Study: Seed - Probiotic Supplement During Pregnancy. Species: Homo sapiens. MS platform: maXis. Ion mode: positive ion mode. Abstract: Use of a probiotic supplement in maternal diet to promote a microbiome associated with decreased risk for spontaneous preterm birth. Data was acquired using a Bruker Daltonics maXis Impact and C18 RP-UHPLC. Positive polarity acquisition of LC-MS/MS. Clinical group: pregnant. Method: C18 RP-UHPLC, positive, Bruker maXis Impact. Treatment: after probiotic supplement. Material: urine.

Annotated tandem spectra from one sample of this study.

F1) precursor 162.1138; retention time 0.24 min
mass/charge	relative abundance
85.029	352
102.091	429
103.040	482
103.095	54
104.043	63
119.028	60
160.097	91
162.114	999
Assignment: Ion formula C7H16NO3+; adduct and structure open. (p = 1.00).
Peaks: 85.029 = C4H5O2+ (C3H11NO lost); 102.091 = C5H12NO+ (C2H4O2 lost); 103.040 = C4H7O3+ (C3H9N lost); 162.114 = C7H16NO3+ precursor

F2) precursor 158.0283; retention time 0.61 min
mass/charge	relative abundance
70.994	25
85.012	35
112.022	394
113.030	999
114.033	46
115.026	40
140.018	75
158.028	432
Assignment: Ion formula C6H8NO2S+; adduct and structure open. (p = 1.00).
Peaks: 112.022 = C5H6NS+ (CH2O2 lost); 140.018 = C6H6NOS+ (H2O lost); 158.028 = C6H8NO2S+ precursor

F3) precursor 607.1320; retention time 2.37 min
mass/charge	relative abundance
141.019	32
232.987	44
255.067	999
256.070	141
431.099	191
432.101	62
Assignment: Ion C27H27O16+, likely [M+H]+ of C27H26O16; structure open. (p = 0.98).
Peaks: 255.067 = C15H11O4+; 431.099 = C21H19O10+
Candidates for C27H26O16 [M+H]+, with the chance of each: Daidzein diglucuronide, O=C(O)C1OC(Oc2ccc(-c3coc4cc(OC5OC(C(=O)O)C(O)C(O)C5O)ccc4c3=O)cc2)C(O)C(O)C1O (12%); something else (88%)

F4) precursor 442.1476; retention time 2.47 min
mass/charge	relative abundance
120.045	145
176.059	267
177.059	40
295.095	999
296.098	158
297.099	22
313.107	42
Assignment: Level 2: folic acid | C19H19N7O6 | [M+H]+ | Nc1nc(=O)c2nc(CNc3ccc(C(=O)NC(CCC(=O)O)C(=O)O)cc3)cnc2[nH]1 No standard was run, so an isomer is possible. Compound class: Carboxylic acids and derivatives.
Peaks: 120.045 = C7H6NO+; 176.059 = C7H6N5O+ from *Cc1cnc2[nH]c(N)nc(=O)c2n1; 313.107 = C14H13N6O3+

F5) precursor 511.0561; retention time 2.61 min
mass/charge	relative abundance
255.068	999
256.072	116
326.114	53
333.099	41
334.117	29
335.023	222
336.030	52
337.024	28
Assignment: Ion C21H19O13S+, likely [M+H]+ of C21H18O13S; structure open. (p = 0.98).
Peaks: 255.068 = C15H11O4+; 333.099 = C17H17O7+; 335.023 = C15H11O7S+
Candidates for C21H18O13S [M+H]+, with the chance of each: Daidzein 7-glucuronide-4'-sulfate, O=C(O)C1OC(Oc2ccc3c(=O)c(-c4ccc(OS(=O)(=O)O)cc4)coc3c2)C(O)C(O)C1O (23%); Daidzein 4'-glucuronide-7-sulfate, O=C(O)C1OC(Oc2ccc(-c3coc4cc(OS(=O)(=O)O)ccc4c3=O)cc2)C(O)C(O)C1O (6%); something else (71%)

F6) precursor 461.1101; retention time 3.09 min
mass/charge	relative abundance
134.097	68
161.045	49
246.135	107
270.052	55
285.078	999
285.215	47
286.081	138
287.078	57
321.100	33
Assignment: Ion C22H21O11+, likely [M+H]+ of C22H20O11; structure open. (p = 0.95).
Peaks: 161.045 = C6H9O5+; 285.078 = C16H13O5+; 287.078 = C12H15O8+

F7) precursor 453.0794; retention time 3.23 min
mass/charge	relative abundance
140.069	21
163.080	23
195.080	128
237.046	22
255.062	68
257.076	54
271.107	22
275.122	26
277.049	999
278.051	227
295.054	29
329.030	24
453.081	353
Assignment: Ion C21H18NaO10+, likely [M+Na]+ of C21H18O10; structure open. (p = 0.95).
Peaks: 195.080 = C12H12NaO+; 277.049 = C15H10NaO4+; 453.081 = C21H18NaO10+ precursor

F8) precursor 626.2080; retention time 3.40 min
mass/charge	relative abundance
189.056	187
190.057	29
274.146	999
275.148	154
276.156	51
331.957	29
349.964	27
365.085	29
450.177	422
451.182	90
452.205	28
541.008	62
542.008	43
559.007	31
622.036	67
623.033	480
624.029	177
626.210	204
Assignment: Ion C28H36NO15+, likely [M+H]+ of C28H35NO15; structure open. (p = 0.91).
Peaks: 189.056 = C11H9O3+; 274.146 = C16H20NO3+; 450.177 = C22H28NO9+; 626.210 = C28H36NO15+ precursor

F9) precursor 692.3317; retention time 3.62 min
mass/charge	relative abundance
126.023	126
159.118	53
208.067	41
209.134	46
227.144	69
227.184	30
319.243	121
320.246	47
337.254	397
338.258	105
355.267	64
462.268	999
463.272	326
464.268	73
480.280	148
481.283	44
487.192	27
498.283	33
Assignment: Level 3: related to the [M+H]+ ion of Cholic acid glucuronide, CC(CCC(=O)O)C1CCC2C3C(O)CC4CC(OC5OC(C(=O)O)C(O)C(O)C5O)CCC4(C)C3CC(O)C12C, with +C2H5NO2S (+107.0041 Da). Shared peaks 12, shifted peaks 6. Ion C32H54NO13S+, neutral C32H53NO13S. The scaffold is a hypothesis.
Peaks: 159.118 = C12H15+; 209.134 = C16H17+; 227.144 = C16H19O+; 227.184 = C14H27S+; 319.243 = C24H31+; 337.254 = C24H33O+

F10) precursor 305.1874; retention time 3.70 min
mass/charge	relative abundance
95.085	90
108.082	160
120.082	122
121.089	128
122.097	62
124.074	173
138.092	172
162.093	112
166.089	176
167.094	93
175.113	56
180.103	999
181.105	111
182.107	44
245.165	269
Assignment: Ion formula C17H25N2O3+; adduct and structure open. (p = 0.98).
Peaks: 108.082 = C7H10N+; 120.082 = C8H10N+; 121.089 = C8H11N+•; 122.097 = C8H12N+; 138.092 = C8H12NO+; 162.093 = C10H12NO+; 175.113 = C12H15O+; 180.103 = C10H14NO2+; 245.165 = C15H21N2O+ (C2H4O2 lost)

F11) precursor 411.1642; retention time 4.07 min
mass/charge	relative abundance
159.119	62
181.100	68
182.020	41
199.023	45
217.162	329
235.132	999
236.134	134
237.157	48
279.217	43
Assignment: Ion C18H28NaO9+, likely [M+Na]+ of C18H28O9; structure open. (p = 0.90).
Peaks: 159.119 = C12H15+; 199.023 = C6H8NaO6+; 217.162 = C15H21O+; 235.132 = C12H20NaO3+

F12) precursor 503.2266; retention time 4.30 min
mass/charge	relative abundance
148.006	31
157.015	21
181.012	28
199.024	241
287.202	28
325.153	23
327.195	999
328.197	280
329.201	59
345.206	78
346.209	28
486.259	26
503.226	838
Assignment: Ion C25H36NaO9+, likely [M+Na]+ of C25H36O9; structure open. (p = 0.91).
Peaks: 327.195 = C19H28NaO3+; 503.226 = C25H36NaO9+ precursor
Candidates for C25H36O9 [M+Na]+, with the chance of each: 11-Oxo-androsterone glucuronide, CC12CC(=O)C3C(CCC4CC(OC5OC(C(=O)O)C(O)C(O)C5O)CCC43C)C1CCC2=O (22%); something else (78%)

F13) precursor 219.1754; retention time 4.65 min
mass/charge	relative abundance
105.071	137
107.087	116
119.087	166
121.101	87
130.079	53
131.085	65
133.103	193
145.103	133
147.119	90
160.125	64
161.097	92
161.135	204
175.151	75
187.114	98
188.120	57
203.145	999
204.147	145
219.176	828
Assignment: Ion formula C15H23O+; adduct and structure open. (p = 1.00).
Peaks: 105.071 = C8H9+; 107.087 = C8H11+; 119.087 = C9H11+; 133.103 = C10H13+ (C5H10O lost); 161.097 = C11H13O+ (C4H10 lost); 161.135 = C12H17+ (C3H6O lost); 203.145 = C14H19O+ (CH4 lost); 219.176 = C15H23O+ precursor

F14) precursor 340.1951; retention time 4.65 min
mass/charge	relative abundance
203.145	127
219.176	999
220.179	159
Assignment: Ion formula C18H30NO3S+; adduct and structure open. (p = 0.98).
Peaks: 203.145 = C14H19O+; 219.176 = C15H23O+

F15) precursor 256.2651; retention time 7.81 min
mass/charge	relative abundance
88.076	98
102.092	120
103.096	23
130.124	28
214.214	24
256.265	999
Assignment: Ion C16H34NO+, likely [M+H]+ of C16H33NO; structure open. (p = 0.94).
Peaks: 88.076 = C4H10NO+; 102.092 = C5H12NO+; 130.124 = C7H16NO+; 256.265 = C16H34NO+ precursor
